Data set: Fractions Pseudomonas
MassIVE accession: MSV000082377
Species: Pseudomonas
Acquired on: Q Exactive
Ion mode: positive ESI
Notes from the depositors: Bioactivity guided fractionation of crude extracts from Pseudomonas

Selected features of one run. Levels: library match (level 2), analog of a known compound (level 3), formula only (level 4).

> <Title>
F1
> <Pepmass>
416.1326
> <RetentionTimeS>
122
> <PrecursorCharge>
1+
> m/z 85.0285 intensidad 4
> m/z 97.0282 intensidad 4
> m/z 98.9841 intensidad 3
> m/z 110.0712 intensidad 5 = C5H8N3+
> m/z 136.0617 intensidad 82 = C5H6N5+
> m/z 148.0617 intensidad 16 = C6H6N5+
> m/z 164.9947 intensidad 4 = C4H6O5P+
> m/z 166.0612 intensidad 2
> m/z 204.1243 intensidad 100 = C10H14N5+
> m/z 251.1500 intensidad 3
> m/z 398.1229 intensidad 5 = C15H21N5O6P+ (H2O lost)
> m/z 416.1327 intensidad 33 = precursor
//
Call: Likely formula C15H22N5O7P ([M+H]+, ion C15H23N5O7P+). Class: Purine nucleotides. Estimated probability 0.97.
Structure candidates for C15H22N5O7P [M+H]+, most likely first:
  CC(C)=CCNc1ncnc2c1ncn2C1OC(CO)C(OP(=O)(O)O)C1O (in silico) 0.13
  CC(C)=CCNc1ncnc2c1ncn2C1OC(CO)C(O)C1OP(=O)(O)O (in silico) 0.03
  something else 0.84

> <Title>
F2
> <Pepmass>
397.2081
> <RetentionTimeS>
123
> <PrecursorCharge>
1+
> m/z 84.0444 intensidad 7 = C4H6NO+
> m/z 86.0964 intensidad 3
> m/z 114.0914 intensidad 3
> m/z 115.0865 intensidad 3
> m/z 127.0865 intensidad 3
> m/z 141.0657 intensidad 5 = C6H9N2O2+
> m/z 155.0814 intensidad 3
> m/z 169.0606 intensidad 11 = C7H9N2O3+
> m/z 183.0763 intensidad 14 = C8H11N2O3+
> m/z 183.1490 intensidad 64 = C10H19N2O+
> m/z 215.1390 intensidad 5 = C10H19N2O3+
> m/z 229.1545 intensidad 100 = C11H21N2O3+
> m/z 238.1185 intensidad 7 = C11H16N3O3+
> m/z 266.1131 intensidad 66 = C12H16N3O4+
> m/z 351.2025 intensidad 65 = C17H27N4O4+ (CH2O2 lost)
> m/z 379.1962 intensidad 3
//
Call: Likely formula C18H28N4O6 ([M+H]+, ion C18H29N4O6+). Estimated probability 0.96.
Structure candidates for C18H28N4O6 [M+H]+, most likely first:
  CCC(C)C(NC(=O)C1CCCN1C(=O)CNC(=O)C1CCC(=O)N1)C(=O)O (in silico) 0.18
  CC(C)CC(NC(=O)C1CCCN1C(=O)CNC(=O)C1CCC(=O)N1)C(=O)O (in silico) 0.05
  something else 0.77

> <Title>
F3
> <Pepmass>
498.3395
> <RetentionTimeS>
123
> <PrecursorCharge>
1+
> m/z 86.0965 intensidad 5 = C5H12N+
> m/z 98.0600 intensidad 5 = C5H8NO+
> m/z 112.0868 intensidad 17 = C5H10N3+
> m/z 140.0818 intensidad 4 = C6H10N3O+
> m/z 157.1083 intensidad 16 = C6H13N4O+
> m/z 183.1490 intensidad 13 = C10H19N2O+
> m/z 195.1132 intensidad 4 = C10H15N2O2+
> m/z 209.1398 intensidad 5 = C10H17N4O+
> m/z 211.1441 intensidad 7 = C11H19N2O2+
> m/z 237.1339 intensidad 10 = C11H17N4O2+
> m/z 254.1598 intensidad 5 = C11H20N5O2+
> m/z 349.2346 intensidad 5 = C17H29N6O2+
> m/z 367.2451 intensidad 3 = C17H31N6O3+
> m/z 368.2286 intensidad 11 = C17H30N5O4+
> m/z 385.2550 intensidad 11 = C17H33N6O4+
> m/z 480.3288 intensidad 10 = C23H42N7O4+ (H2O lost)
> m/z 481.3123 intensidad 10 = C23H41N6O5+ (NH3 lost)
> m/z 498.3395 intensidad 100 = precursor
//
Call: Likely formula C23H43N7O5 ([M+H]+, ion C23H44N7O5+). Estimated probability 0.99.

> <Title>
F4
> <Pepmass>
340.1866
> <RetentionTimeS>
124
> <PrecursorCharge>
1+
> m/z 84.0444 intensidad 20 = C4H6NO+
> m/z 86.0965 intensidad 85 = C5H12N+
> m/z 110.0710 intensidad 3
> m/z 132.1018 intensidad 64 = C6H14NO2+
> m/z 181.0970 intensidad 100 = C9H13N2O2+
> m/z 209.0920 intensidad 61 = C10H13N2O3+
> m/z 229.1541 intensidad 7 = C11H21N2O3+
//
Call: Likely formula C16H25N3O5 ([M+H]+, ion C16H26N3O5+). Estimated probability 0.74.
Structure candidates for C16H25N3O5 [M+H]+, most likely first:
  CC(C)CC(NC(=O)C1CCCN1C(=O)C1CCC(=O)N1)C(=O)O (in silico) 0.08
  CCC(C)C(NC(=O)C1CCCN1C(=O)C1CCC(=O)N1)C(=O)O (in silico) 0.06
  something else 0.86

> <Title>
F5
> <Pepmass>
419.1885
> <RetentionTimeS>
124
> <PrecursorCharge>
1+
> m/z 209.0519 intensidad 7
> m/z 251.1332 intensidad 2
> m/z 306.1054 intensidad 100 = C15H14F2N3O2+
> m/z 320.1579 intensidad 14
> m/z 419.1866 intensidad 94 = precursor
//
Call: Formula only (level 4): ion C21H25F2N4O3+; adduct uncertain.

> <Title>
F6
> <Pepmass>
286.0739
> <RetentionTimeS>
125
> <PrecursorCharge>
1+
> m/z 75.0265 intensidad 8 = C3H7S+
> m/z 121.0283 intensidad 49 = C7H5O2+
> m/z 149.0266 intensidad 6 = C5H9O3S+
> m/z 166.0531 intensidad 56 = C5H12NO3S+
> m/z 176.0705 intensidad 33 = C10H10NO2+
> m/z 222.0760 intensidad 100 = C11H12NO4+ (CH4OS lost)
> m/z 268.0634 intensidad 5 = C12H14NO4S+ (H2O lost)
> m/z 286.0742 intensidad 5 = precursor
//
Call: Likely formula C12H15NO5S ([M+H]+, ion C12H16NO5S+). Estimated probability 0.99.
Structure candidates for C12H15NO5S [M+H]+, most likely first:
  CS(=O)CCC(NC(=O)c1ccccc1O)C(=O)O (in silico) 0.20
  something else 0.80

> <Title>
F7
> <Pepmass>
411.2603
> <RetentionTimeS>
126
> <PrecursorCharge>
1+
> m/z 98.0964 intensidad 7 = C6H12N+
> m/z 112.1120 intensidad 4
> m/z 113.0710 intensidad 3
> m/z 141.1384 intensidad 4 = C8H17N2+
> m/z 153.1021 intensidad 40 = C8H13N2O+
> m/z 169.1334 intensidad 32 = C9H17N2O+
> m/z 181.0970 intensidad 15 = C9H13N2O2+
> m/z 197.1283 intensidad 35 = C10H17N2O2+
> m/z 215.1390 intensidad 100 = C10H19N2O3+
> m/z 294.1800 intensidad 3
> m/z 298.1754 intensidad 30 = C14H24N3O4+
> m/z 365.2528 intensidad 4
> m/z 411.2618 intensidad 7 = precursor
//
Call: Likely formula C20H34N4O5 ([M+H]+, ion C20H35N4O5+). Estimated probability 0.96.

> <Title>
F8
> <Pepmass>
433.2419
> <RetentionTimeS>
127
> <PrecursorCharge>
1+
> m/z 138.0523 intensidad 2
> m/z 195.0733 intensidad 3
> m/z 237.1209 intensidad 25 = C10H18N2NaO3+
> m/z 294.1420 intensidad 7 = C12H21N3NaO4+
> m/z 334.1733 intensidad 73 = C15H25N3NaO4+ (C5H9NO lost)
> m/z 433.2419 intensidad 100 = precursor
//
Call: Likely formula C20H34N4O5 ([M+Na]+, ion C20H34N4NaO5+). Estimated probability 0.90.

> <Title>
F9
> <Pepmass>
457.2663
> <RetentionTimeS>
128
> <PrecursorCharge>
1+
> m/z 84.0445 intensidad 20 = C4H6NO+
> m/z 86.0964 intensidad 52 = C5H12N+
> m/z 102.0551 intensidad 4 = C4H8NO2+
> m/z 132.1019 intensidad 20 = C6H14NO2+
> m/z 169.1333 intensidad 32 = C9H17N2O+
> m/z 181.0970 intensidad 92 = C9H13N2O2+
> m/z 183.1494 intensidad 9 = C10H19N2O+
> m/z 197.1279 intensidad 20 = C10H17N2O2+
> m/z 199.1071 intensidad 22 = C9H15N2O3+
> m/z 209.0919 intensidad 71 = C10H13N2O3+
> m/z 215.1399 intensidad 24 = C10H19N2O3+
> m/z 216.1415 intensidad 10
> m/z 227.1030 intensidad 10 = C10H15N2O4+
> m/z 231.1702 intensidad 100 = C11H23N2O3+
> m/z 257.1036 intensidad 11
> m/z 280.1651 intensidad 43 = C14H22N3O3+
> m/z 393.2477 intensidad 11 = C20H33N4O4+ (CH2O2 + H2O lost)
> m/z 457.2686 intensidad 10 = precursor
//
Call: Likely formula C21H36N4O7 ([M+H]+, ion C21H37N4O7+). Estimated probability 0.97.
Structure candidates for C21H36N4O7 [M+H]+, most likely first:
  CC(C)CC(NC(=O)C(NC(=O)C1CCCN1C(=O)C(N)CCC(=O)O)C(C)C)C(=O)O (in silico) 0.06
  CCC(C)C(NC(=O)C(NC(=O)C1CCCN1C(=O)C(N)CCC(=O)O)C(C)C)C(=O)O (in silico) 0.05
  something else 0.89

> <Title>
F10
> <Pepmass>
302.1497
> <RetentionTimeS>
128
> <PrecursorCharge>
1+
> m/z 86.0964 intensidad 4
> m/z 114.0550 intensidad 20
> m/z 116.0705 intensidad 21
> m/z 125.0709 intensidad 5
> m/z 130.0648 intensidad 12
> m/z 132.0808 intensidad 25 = C9H10N+
> m/z 144.0807 intensidad 20 = C10H10N+
> m/z 159.0917 intensidad 100 = C10H11N2+ tryptophan immonium
> m/z 170.0600 intensidad 28 = C11H8NO+
> m/z 171.0767 intensidad 10
> m/z 172.0757 intensidad 8
> m/z 257.1273 intensidad 7 = C15H17N2O2+ (CH3NO lost)
> m/z 284.1100 intensidad 2
> m/z 285.1230 intensidad 61 = C16H17N2O3+ (NH3 lost)
> m/z 302.1497 intensidad 8 = precursor
//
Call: [M+H]+, C16H19N3O3, NC(Cc1c[nH]c2ccccc12)C(=O)N1CCCC1C(=O)O, trp-pro [level 2]

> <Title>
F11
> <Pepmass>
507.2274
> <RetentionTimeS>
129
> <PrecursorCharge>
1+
> m/z 116.0705 intensidad 52 = C5H10NO2+
> m/z 120.0807 intensidad 69 = C8H10N+
> m/z 125.0711 intensidad 19 = C6H9N2O+
> m/z 153.1021 intensidad 26 = C8H13N2O+
> m/z 181.0970 intensidad 100 = C9H13N2O2+
> m/z 217.1335 intensidad 21 = C13H17N2O+
> m/z 227.1178 intensidad 54
> m/z 245.0953 intensidad 79
> m/z 245.1275 intensidad 16 = C14H17N2O2+
> m/z 254.1284 intensidad 31 = C15H16N3O+
> m/z 255.1125 intensidad 41
> m/z 263.1384 intensidad 52 = C14H19N2O3+
> m/z 283.1071 intensidad 19
> m/z 310.1544 intensidad 20 = C18H20N3O2+
> m/z 328.1652 intensidad 77 = C18H22N3O3+
> m/z 392.1638 intensidad 86 = C19H26N3O4S+
> m/z 443.2281 intensidad 30 = C23H31N4O5+ (CH4OS lost)
> m/z 507.2270 intensidad 51 = precursor
//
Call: Likely formula C24H34N4O6S ([M+H]+, ion C24H35N4O6S+). Estimated probability 0.97.
Structure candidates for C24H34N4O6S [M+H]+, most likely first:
  CS(=O)CCC(N)C(=O)N1CCCC1C(=O)NC(Cc1ccccc1)C(=O)N1CCCC1C(=O)O (in silico) 0.11
  something else 0.89

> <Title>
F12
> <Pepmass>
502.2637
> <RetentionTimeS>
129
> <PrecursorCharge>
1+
> m/z 84.0809 intensidad 1
> m/z 86.0966 intensidad 1
> m/z 116.0703 intensidad 2 = C5H10NO2+
> m/z 120.0809 intensidad 1 = C8H10N+
> m/z 129.1022 intensidad 3 = C6H13N2O+
> m/z 195.0732 intensidad 4
> m/z 240.1349 intensidad 1
> m/z 273.1327 intensidad 1
> m/z 291.1427 intensidad 2 = C12H20N4NaO3+
> m/z 292.1260 intensidad 18
> m/z 348.1875 intensidad 1
> m/z 359.2055 intensidad 25 = C17H28N4NaO3+
> m/z 369.1930 intensidad 1
> m/z 387.2030 intensidad 4 = C20H27N4O4+
> m/z 405.2106 intensidad 20 = C18H30N4NaO5+ (C5H7NO lost)
> m/z 405.2621 intensidad 1
> m/z 458.2713 intensidad 1
> m/z 502.2633 intensidad 100 = precursor
//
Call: Likely formula C23H37N5O6 ([M+Na]+, ion C23H37N5NaO6+). Estimated probability 0.99.
Structure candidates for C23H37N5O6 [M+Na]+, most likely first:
  CCC(C)C(NC(=O)C1CCCN1C(=O)CNC(=O)C1CCCN1)C(=O)N1CCCC1C(=O)O 0.18
  something else 0.82

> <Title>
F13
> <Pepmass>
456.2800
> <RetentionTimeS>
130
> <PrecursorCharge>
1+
> m/z 84.0446 intensidad 20 = C4H6NO+
> m/z 86.0965 intensidad 13 = C5H12N+
> m/z 101.0710 intensidad 35 = C4H9N2O+
> m/z 115.0863 intensidad 31 = C5H11N2O+
> m/z 132.1018 intensidad 13 = C6H14NO2+
> m/z 169.1334 intensidad 43 = C9H17N2O+
> m/z 197.1283 intensidad 61 = C10H17N2O2+
> m/z 198.1241 intensidad 20 = C9H16N3O2+
> m/z 215.1392 intensidad 40 = C10H19N2O3+
> m/z 216.1420 intensidad 12
> m/z 226.0640 intensidad 10
> m/z 226.1188 intensidad 77 = C10H16N3O3+
> m/z 242.1498 intensidad 63 = C11H20N3O3+
> m/z 243.1335 intensidad 40 = C11H19N2O4+
> m/z 260.1605 intensidad 21 = C11H22N3O4+
> m/z 340.1860 intensidad 17 = C16H26N3O5+
> m/z 357.2130 intensidad 100 = C16H29N4O5+ (C5H9NO lost)
> m/z 456.2813 intensidad 48 = precursor
//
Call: Likely formula C21H37N5O6 ([M+H]+, ion C21H38N5O6+). Estimated probability 0.98.
Structure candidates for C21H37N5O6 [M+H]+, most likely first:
  CC(C)CC(NC(=O)C(CCC(N)=O)NC(=O)C1CCCN1C(=O)C(N)C(C)C)C(=O)O (in silico) 0.15
  CCC(C)C(NC(=O)C(CCC(N)=O)NC(=O)C1CCCN1C(=O)C(N)C(C)C)C(=O)O (in silico) 0.05
  something else 0.80

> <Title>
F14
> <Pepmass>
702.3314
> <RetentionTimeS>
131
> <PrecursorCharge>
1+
> m/z 86.0965 intensidad 100 = C5H12N+
> m/z 120.0806 intensidad 7 = C8H10N+
> m/z 127.0502 intensidad 8 = C5H7N2O2+
> m/z 132.0651 intensidad 33 = C5H10NO3+
> m/z 143.1173 intensidad 8 = C7H15N2O+
> m/z 145.0607 intensidad 7 = C5H9N2O3+
> m/z 169.1339 intensidad 9 = C9H17N2O+
> m/z 173.0556 intensidad 8 = C6H9N2O4+
> m/z 197.1286 intensidad 15 = C10H17N2O2+
> m/z 217.1327 intensidad 8 = C13H17N2O+
> m/z 240.1340 intensidad 17 = C11H18N3O3+
> m/z 241.1180 intensidad 19 = C11H17N2O4+
> m/z 258.1448 intensidad 7
> m/z 286.1393 intensidad 20 = C12H20N3O5+
> m/z 377.1812 intensidad 8
> m/z 525.2638 intensidad 7
> m/z 543.2780 intensidad 8
> m/z 553.2596 intensidad 13
//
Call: Likely formula C29H47N7O13 ([M+H]+, ion C29H48N7O13+). Estimated probability 0.94.

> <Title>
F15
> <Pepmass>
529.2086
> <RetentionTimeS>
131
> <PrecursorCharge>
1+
> m/z 84.0805 intensidad 5 = C5H10N+
> m/z 86.0967 intensidad 7 = C5H12N+
> m/z 110.0710 intensidad 4 = C5H8N3+
> m/z 129.1027 intensidad 5 = C6H13N2O+
> m/z 169.1344 intensidad 5 = C9H17N2O+
> m/z 170.1372 intensidad 8
> m/z 188.0686 intensidad 4
> m/z 221.0886 intensidad 7
> m/z 239.2111 intensidad 4
> m/z 241.7813 intensidad 4
> m/z 322.1529 intensidad 8 = C17H21N3NaO2+
> m/z 339.1329 intensidad 4
> m/z 368.1576 intensidad 22 = C18H23N3NaO4+
> m/z 380.1591 intensidad 4
> m/z 438.1878 intensidad 7 = C23H29NNaO6+ (CH5N3S lost)
> m/z 438.8177 intensidad 4
> m/z 465.2109 intensidad 100 = C23H30N4NaO5+ (CH4OS lost)
> m/z 529.2097 intensidad 58 = precursor
//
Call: Likely formula C24H34N4O6S ([M+Na]+, ion C24H34N4NaO6S+). Another ion of the same compound would help confirm this. Estimated probability 0.90.

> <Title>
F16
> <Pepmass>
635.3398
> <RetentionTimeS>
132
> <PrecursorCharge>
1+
> m/z 86.0964 intensidad 21 = C5H12N+
> m/z 98.0600 intensidad 5 = C5H8NO+
> m/z 126.0548 intensidad 6 = C6H8NO2+
> m/z 167.1176 intensidad 3
> m/z 181.0969 intensidad 2
> m/z 183.1490 intensidad 6 = C10H19N2O+
> m/z 195.1126 intensidad 6 = C10H15N2O2+
> m/z 199.1074 intensidad 6 = C9H15N2O3+
> m/z 211.1439 intensidad 6 = C11H19N2O2+
> m/z 217.1182 intensidad 61 = C9H17N2O4+
> m/z 294.1806 intensidad 3
> m/z 296.1598 intensidad 12 = C14H22N3O4+
> m/z 314.1703 intensidad 100 = C14H24N3O5+
> m/z 391.2338 intensidad 6
> m/z 419.2286 intensidad 5
> m/z 427.2545 intensidad 6 = C20H35N4O6+
> m/z 617.3292 intensidad 3
//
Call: Likely formula C30H46N6O9 ([M+H]+, ion C30H47N6O9+). Estimated probability 0.94.
Structure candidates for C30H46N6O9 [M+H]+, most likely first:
  CC(C)CC(NC(=O)C1CCCN1C(=O)C1CCC(=O)N1)C(=O)N1CCCC1C(=O)N1CCCC1C(=O)NC(C(=O)O)C(C)O (in silico) 0.13
  CCC(C)C(NC(=O)C1CCCN1C(=O)C1CCC(=O)N1)C(=O)N1CCCC1C(=O)N1CCCC1C(=O)NC(C(=O)O)C(C)O (in silico) 0.03
  something else 0.84

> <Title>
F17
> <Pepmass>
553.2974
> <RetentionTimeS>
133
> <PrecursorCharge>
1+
> m/z 86.0965 intensidad 18 = C5H12N+
> m/z 133.0606 intensidad 9 = C4H9N2O3+
> m/z 213.0869 intensidad 15 = C9H13N2O4+
> m/z 230.1134 intensidad 100 = C9H16N3O4+
> m/z 282.1172 intensidad 3
> m/z 343.1978 intensidad 2
//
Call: Composition C25H41N6O8+; not identified further. Estimated probability 1.00.

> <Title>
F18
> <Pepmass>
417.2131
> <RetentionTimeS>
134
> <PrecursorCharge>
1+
> m/z 116.0705 intensidad 23 = C5H10NO2+
> m/z 120.0807 intensidad 40 = C8H10N+
> m/z 127.0864 intensidad 85 = C6H11N2O+
> m/z 155.0813 intensidad 100 = C7H11N2O2+
> m/z 217.1334 intensidad 2
> m/z 263.1386 intensidad 8 = C14H19N2O3+
> m/z 274.1545 intensidad 11 = C15H20N3O2+
> m/z 302.1493 intensidad 27 = C16H20N3O3+
> m/z 417.2128 intensidad 4 = precursor
//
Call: Likely formula C21H28N4O5 ([M+H]+, ion C21H29N4O5+). Class: Polypeptides. Estimated probability 0.99.
Structure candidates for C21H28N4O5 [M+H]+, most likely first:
  NCC(=O)N1CCCC1C(=O)NC(Cc1ccccc1)C(=O)N1CCCC1C(=O)O (in silico) 0.21
  something else 0.79

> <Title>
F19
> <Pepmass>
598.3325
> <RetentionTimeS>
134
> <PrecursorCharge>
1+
> m/z 86.0964 intensidad 1
> m/z 132.0531 intensidad 4 = C5H7N3Na+
> m/z 138.0524 intensidad 1
> m/z 230.1127 intensidad 2
> m/z 245.1373 intensidad 2
> m/z 251.1362 intensidad 3 = C11H20N2NaO3+
> m/z 273.1322 intensidad 1
> m/z 291.1421 intensidad 6
> m/z 348.1908 intensidad 2
> m/z 369.1999 intensidad 1
> m/z 387.2130 intensidad 2
> m/z 388.1952 intensidad 17
> m/z 455.2735 intensidad 16 = C22H36N6NaO3+
> m/z 461.2766 intensidad 1
> m/z 483.2664 intensidad 2 = C23H36N6NaO4+
> m/z 501.2790 intensidad 22
> m/z 554.3385 intensidad 1
> m/z 598.3317 intensidad 100 = precursor
//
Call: Likely formula C28H45N7O6 ([M+Na]+, ion C28H45N7NaO6+). Class: Polypeptides. Estimated probability 1.00.
Structure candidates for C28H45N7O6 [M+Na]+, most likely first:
  CC(C)CC(NC(=O)C1CCCN1C(=O)C(CC(C)C)NC(=O)C(N)Cc1cnc[nH]1)C(=O)N1CCCC1C(=O)O 0.30
  CCC(C)C(NC(=O)C1CCCN1C(=O)C(NC(=O)C(N)Cc1cnc[nH]1)C(C)CC)C(=O)N1CCCC1C(=O)O (in silico) 0.04
  something else 0.66

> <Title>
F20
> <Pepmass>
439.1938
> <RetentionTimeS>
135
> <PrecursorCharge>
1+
> m/z 86.0965 intensidad 1
> m/z 177.0634 intensidad 3 = C7H10N2NaO2+
> m/z 188.0679 intensidad 4 = C9H11NNaO2+
> m/z 195.0738 intensidad 20 = C7H12N2NaO3+
> m/z 213.1227 intensidad 4 = C10H17N2O3+
> m/z 296.1363 intensidad 13 = C15H19N3NaO2+
> m/z 324.1312 intensidad 4 = C16H19N3NaO3+
> m/z 342.1423 intensidad 46 = C16H21N3NaO4+ (C5H7NO lost)
> m/z 411.1984 intensidad 2 = C20H28N4NaO4+ (CO lost)
> m/z 439.1949 intensidad 100 = precursor
//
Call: Likely formula C21H28N4O5 ([M+Na]+, ion C21H28N4NaO5+). Estimated probability 1.00.
Structure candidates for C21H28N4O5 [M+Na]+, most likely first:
  NCC(=O)N1CCCC1C(=O)NC(Cc1ccccc1)C(=O)N1CCCC1C(=O)O (in silico) 0.16
  something else 0.84

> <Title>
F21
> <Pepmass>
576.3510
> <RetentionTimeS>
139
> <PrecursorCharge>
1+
> m/z 86.0965 intensidad 12 = C5H12N+
> m/z 110.0712 intensidad 99 = C5H8N3+
> m/z 116.0705 intensidad 39 = C5H10NO2+
> m/z 138.0660 intensidad 13 = C6H8N3O+
> m/z 166.0611 intensidad 4
> m/z 178.1337 intensidad 39 = C10H16N3+
> m/z 183.1490 intensidad 94 = C10H19N2O+
> m/z 206.1284 intensidad 9 = C11H16N3O+
> m/z 211.1439 intensidad 100 = C11H19N2O2+
> m/z 223.1552 intensidad 92 = C11H19N4O+
> m/z 229.1542 intensidad 10 = C11H21N2O3+
> m/z 234.1237 intensidad 4
> m/z 251.1499 intensidad 98
> m/z 326.2069 intensidad 46
> m/z 433.2921 intensidad 3
> m/z 439.2910 intensidad 4
> m/z 461.2866 intensidad 17 = C23H37N6O4+
> m/z 576.3501 intensidad 23 = precursor
//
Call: Likely formula C28H45N7O6 ([M+H]+, ion C28H46N7O6+). Estimated probability 1.00.
Structure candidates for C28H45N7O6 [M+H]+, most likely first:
  CC(C)CC(NC(=O)C1CCCN1C(=O)C(CC(C)C)NC(=O)C(N)Cc1cnc[nH]1)C(=O)N1CCCC1C(=O)O 0.30
  CC(C)CC(N)C(=O)NC(Cc1cnc[nH]1)C(=O)N1CCCC1C(=O)NC(CC(C)C)C(=O)N1CCCC1C(=O)O (in silico) 0.04
  something else 0.66

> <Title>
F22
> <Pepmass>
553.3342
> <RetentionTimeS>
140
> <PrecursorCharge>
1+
> m/z 86.0965 intensidad 13 = C5H12N+
> m/z 87.0553 intensidad 24 = C3H7N2O+
> m/z 167.0815 intensidad 10 = C8H11N2O2+
> m/z 183.1491 intensidad 19 = C10H19N2O+
> m/z 184.1080 intensidad 9 = C8H14N3O2+
> m/z 195.0763 intensidad 9 = C9H11N2O3+
> m/z 211.1439 intensidad 19 = C11H19N2O2+
> m/z 212.1029 intensidad 44 = C9H14N3O3+
> m/z 229.1546 intensidad 100 = C11H21N2O3+
> m/z 239.1389 intensidad 8 = C12H19N2O3+
> m/z 267.1338 intensidad 8
> m/z 308.1600 intensidad 6 = C15H22N3O4+
> m/z 309.1438 intensidad 18 = C15H21N2O5+
> m/z 325.1867 intensidad 29 = C15H25N4O4+
> m/z 326.1707 intensidad 11 = C15H24N3O5+
> m/z 343.1972 intensidad 14 = C15H27N4O5+
> m/z 440.2497 intensidad 19 = C20H34N5O6+
> m/z 553.3339 intensidad 54 = precursor
//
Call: Likely formula C26H44N6O7 ([M+H]+, ion C26H45N6O7+). Estimated probability 0.98.

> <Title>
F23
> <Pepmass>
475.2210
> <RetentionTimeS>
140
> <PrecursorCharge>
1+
> m/z 86.0965 intensidad 13 = C5H12N+
> m/z 116.0706 intensidad 3
> m/z 120.0807 intensidad 3
> m/z 132.0653 intensidad 2
> m/z 154.0496 intensidad 2
> m/z 169.1338 intensidad 3
> m/z 171.0765 intensidad 12 = C7H11N2O3+
> m/z 183.1492 intensidad 4
> m/z 185.0918 intensidad 8 = C8H13N2O3+
> m/z 197.1279 intensidad 5 = C10H17N2O2+
> m/z 201.1233 intensidad 6 = C9H17N2O3+
> m/z 213.0868 intensidad 2
> m/z 219.0794 intensidad 4
> m/z 229.0969 intensidad 2
> m/z 229.1546 intensidad 100 = C11H21N2O3+
> m/z 231.0610 intensidad 2
> m/z 247.1288 intensidad 3
//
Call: Composition C20H35N4O7S+; not identified further. Estimated probability 0.99.

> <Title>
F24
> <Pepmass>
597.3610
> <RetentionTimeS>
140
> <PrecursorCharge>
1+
> m/z 86.0964 intensidad 21 = C5H12N+
> m/z 98.0600 intensidad 8 = C5H8NO+
> m/z 126.0548 intensidad 10 = C6H8NO2+
> m/z 143.1177 intensidad 6 = C7H15N2O+
> m/z 167.1178 intensidad 3
> m/z 183.1490 intensidad 31 = C10H19N2O+
> m/z 195.1125 intensidad 8 = C10H15N2O2+
> m/z 211.1440 intensidad 24 = C11H19N2O2+
> m/z 215.1387 intensidad 5 = C10H19N2O3+
> m/z 229.1555 intensidad 2
> m/z 233.1492 intensidad 5 = C10H21N2O4+
> m/z 308.1960 intensidad 9 = C16H26N3O3+
> m/z 312.1910 intensidad 7 = C15H26N3O4+
> m/z 326.2076 intensidad 3
> m/z 330.2017 intensidad 15 = C15H28N3O5+
> m/z 409.2452 intensidad 3
> m/z 427.2547 intensidad 100 = C20H35N4O6+
//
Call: Likely formula C28H48N6O8 ([M+H]+, ion C28H49N6O8+). Estimated probability 0.99.

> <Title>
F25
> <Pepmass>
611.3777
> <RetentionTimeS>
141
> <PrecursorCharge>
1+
> m/z 86.0965 intensidad 31 = C5H12N+
> m/z 98.0601 intensidad 8 = C5H8NO+
> m/z 126.0549 intensidad 12 = C6H8NO2+
> m/z 157.1333 intensidad 4
> m/z 167.1179 intensidad 5 = C9H15N2O+
> m/z 183.1489 intensidad 44 = C10H19N2O+
> m/z 195.1128 intensidad 9 = C10H15N2O2+
> m/z 211.1439 intensidad 34 = C11H19N2O2+
> m/z 215.1394 intensidad 4 = C10H19N2O3+
> m/z 233.1492 intensidad 3
> m/z 308.1964 intensidad 12 = C16H26N3O3+
> m/z 312.1905 intensidad 8 = C15H26N3O4+
> m/z 330.2013 intensidad 13 = C15H28N3O5+
> m/z 383.2292 intensidad 5 = C18H31N4O5+
> m/z 401.2382 intensidad 4
> m/z 427.2547 intensidad 100 = C20H35N4O6+
> m/z 498.2921 intensidad 15 = C23H40N5O7+
> m/z 611.3784 intensidad 7 = precursor
//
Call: Likely formula C29H50N6O8 ([M+H]+, ion C29H51N6O8+). Estimated probability 1.00.

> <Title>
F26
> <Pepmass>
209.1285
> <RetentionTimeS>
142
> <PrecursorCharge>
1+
> m/z 84.9597 intensidad 3
> m/z 123.0915 intensidad 5 = C7H11N2+ (C4H6O2 lost)
> m/z 139.0864 intensidad 6 = C7H11N2O+ (C4H6O lost)
> m/z 149.1073 intensidad 11 = C9H13N2+ (C2H4O2 lost)
> m/z 153.1385 intensidad 7 = C9H17N2+ (C2O2 lost)
> m/z 163.1229 intensidad 93 = C10H15N2+ (CH2O2 lost)
> m/z 181.1334 intensidad 14 = C10H17N2O+ (CO lost)
> m/z 191.1177 intensidad 100 = C11H15N2O+ (H2O lost)
> m/z 209.1283 intensidad 80 = precursor
//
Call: Composition C11H17N2O2+; not identified further. Estimated probability 0.98.

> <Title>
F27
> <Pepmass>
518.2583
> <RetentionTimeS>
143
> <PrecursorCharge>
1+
> m/z 209.0531 intensidad 3 = C7H10N2NaO4+
> m/z 306.1053 intensidad 47
> m/z 373.1843 intensidad 13 = C17H26N4NaO4+
> m/z 401.1794 intensidad 2
> m/z 419.1898 intensidad 54 = C18H28N4NaO6+ (C5H9NO lost)
> m/z 518.2580 intensidad 100 = precursor
//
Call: Likely formula C23H37N5O7 ([M+Na]+, ion C23H37N5NaO7+). Estimated probability 0.98.
Structure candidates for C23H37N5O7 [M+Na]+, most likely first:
  CCC(C)C(NC(=O)C1CCCN1C(=O)CNC(=O)C1CCC(=O)N1)C(=O)NC(C(=O)O)C(C)C (in silico) 0.15
  CC(C)CC(NC(=O)C1CCCN1C(=O)CNC(=O)C1CCC(=O)N1)C(=O)NC(C(=O)O)C(C)C (in silico) 0.07
  something else 0.78

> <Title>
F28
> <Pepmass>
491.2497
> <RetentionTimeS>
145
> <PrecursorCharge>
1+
> m/z 84.0443 intensidad 8 = C4H6NO+
> m/z 98.0601 intensidad 6 = C5H8NO+
> m/z 102.0550 intensidad 13 = C4H8NO2+
> m/z 118.0861 intensidad 9 = C5H12NO2+
> m/z 120.0807 intensidad 88 = C8H10N+
> m/z 183.1127 intensidad 34 = C9H15N2O2+
> m/z 199.1075 intensidad 81 = C9H15N2O3+
> m/z 211.1071 intensidad 4 = C10H15N2O3+
> m/z 217.1336 intensidad 69 = C13H17N2O+
> m/z 227.1025 intensidad 100 = C10H15N2O4+
> m/z 229.1182 intensidad 63 = C10H17N2O4+
> m/z 245.1301 intensidad 47
> m/z 247.1287 intensidad 12 = C10H19N2O5+
> m/z 326.1705 intensidad 9 = C15H24N3O5+
> m/z 344.1816 intensidad 88 = C15H26N3O6+
> m/z 374.1708 intensidad 26 = C19H24N3O5+
> m/z 392.1815 intensidad 7 = C19H26N3O6+ (C5H9NO lost)
> m/z 491.2497 intensidad 56 = precursor
//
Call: Likely formula C24H34N4O7 ([M+H]+, ion C24H35N4O7+). Estimated probability 1.00.
Structure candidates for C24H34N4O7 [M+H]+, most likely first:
  CC(C)C(NC(=O)C(CCC(=O)O)NC(=O)C1CCCN1C(=O)C(N)Cc1ccccc1)C(=O)O (in silico) 0.23
  something else 0.77

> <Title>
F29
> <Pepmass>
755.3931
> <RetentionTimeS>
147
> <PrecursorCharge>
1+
> m/z 86.0965 intensidad 27 = C5H12N+
> m/z 115.0866 intensidad 3
> m/z 125.0708 intensidad 3
> m/z 167.0815 intensidad 15 = C8H11N2O2+
> m/z 183.1488 intensidad 4 = C10H19N2O+
> m/z 184.1079 intensidad 13 = C8H14N3O2+
> m/z 195.0763 intensidad 8 = C9H11N2O3+
> m/z 203.0658 intensidad 3
> m/z 212.1028 intensidad 65 = C9H14N3O3+
> m/z 229.1546 intensidad 100 = C11H21N2O3+
> m/z 264.1343 intensidad 3
> m/z 300.1182 intensidad 2
> m/z 309.1448 intensidad 5
> m/z 316.1506 intensidad 3
> m/z 343.1975 intensidad 3
> m/z 413.2024 intensidad 2
> m/z 440.2500 intensidad 43
> m/z 527.2463 intensidad 3
//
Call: Likely formula C33H54N8O12 ([M+H]+, ion C33H55N8O12+). Estimated probability 0.95.
